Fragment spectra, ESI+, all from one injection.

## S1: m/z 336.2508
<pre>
    135.1171  65 C10H15+
    149.1354  90
    150.0947  79
    152.1055  69 C9H14NO+
    161.1341  61
    164.1051  64
    178.1180  64
    189.0796  81
    195.0914  82
    219.1852  69
    224.1266  999 C12H18NO3+
    224.1604  83
    225.1285  152
    240.0583  70
    254.2421  72
    276.1175  72
    289.2892  67
    295.2672  79
    299.2498  70
    317.1547  66
    329.2299  76
    336.2519  123 C20H34NO3+ (precursor)
</pre>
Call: The ion is C20H34NO3+. Estimated probability 0.96. Elutes at 7.8 min.

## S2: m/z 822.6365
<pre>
    126.0614  125
    140.0719  91
    152.0724  104
    183.1272  97
    183.9998  143 C3H7NO6P+
    184.0267  130 C8H9O3P+•
    184.0729  999 C5H15NO4P+
    184.1059  177
    185.0710  97
    185.1124  96
    186.0727  97
    188.0926  101
    204.0801  92 C15H10N+
    222.0906  91 C15H12NO+
    264.2696  159
    320.1531  96
    335.2083  105 C19H29NO4+•
    397.3610  107
    559.4365  110
    591.5422  91 C35H76O4P+
    602.5879  94 C40H76NO2+
    822.6416  120 C48H89NO7P+ (precursor)
</pre>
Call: ether phosphatidylcholine; PC O-40:5; C48H88NO7P; [M+H]+. Elutes at 8.2 min.

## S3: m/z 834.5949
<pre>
    124.9990  72 C2H6O4P+
    126.0547  68 C6H8NO2+
    131.0695  72 C6H11O3+
    184.0241  72 C7H6NO5+
    184.0716  999 C5H15NO4P+
    186.0766  76
    204.0846  187 C8H14NO5+
    206.1186  71
    221.1703  72
    255.2510  69
    265.1786  90 C16H25O3+
    283.0778  68
    287.1191  78
    366.3222  80
    446.2731  70
    447.3212  81
    453.1911  81
    475.2129  81
    512.2622  74
    648.6296  71 C42H82NO3+
    651.5066  71
    834.6029  128 C48H85NO8P+ (precursor)
</pre>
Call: Level 3: PC 40:6 | C48H84NO8P | [M+H]+. Sum composition; the individual chains are not resolved. Elutes at 8.6 min.

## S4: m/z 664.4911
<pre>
    123.1159  120 C9H15+
    125.0725  81
    125.1338  75
    159.0817  94
    239.2394  76
    240.2451  76
    254.2416  77
    264.2745  76
    284.3002  80
    285.2437  128 C20H31N+•
    286.3048  76
    335.1894  91
    336.1848  74
    378.6610  83
    422.3550  74
    509.1824  80
    521.5096  78
    523.4710  999 C33H63O4+
    524.4713  348
    525.4798  83
    565.2478  160
    621.3037  100
</pre>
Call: Fragments are those of a phosphatidylethanolamine. Mass fits PE 30:0, C35H70NO8P, as [M+H]+. Only the total of carbons and double bonds is known. Elutes at 9.3 min.

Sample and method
Species: Homo sapiens
MS platform: maXis
Clinical group: cystic fibrosis
Dose: pH 8.5
Material: cystic fibrosis sputum
Treatment: culture in medium at set pH
Dataset: WinCF pH Experiment Dec 2015
Accession: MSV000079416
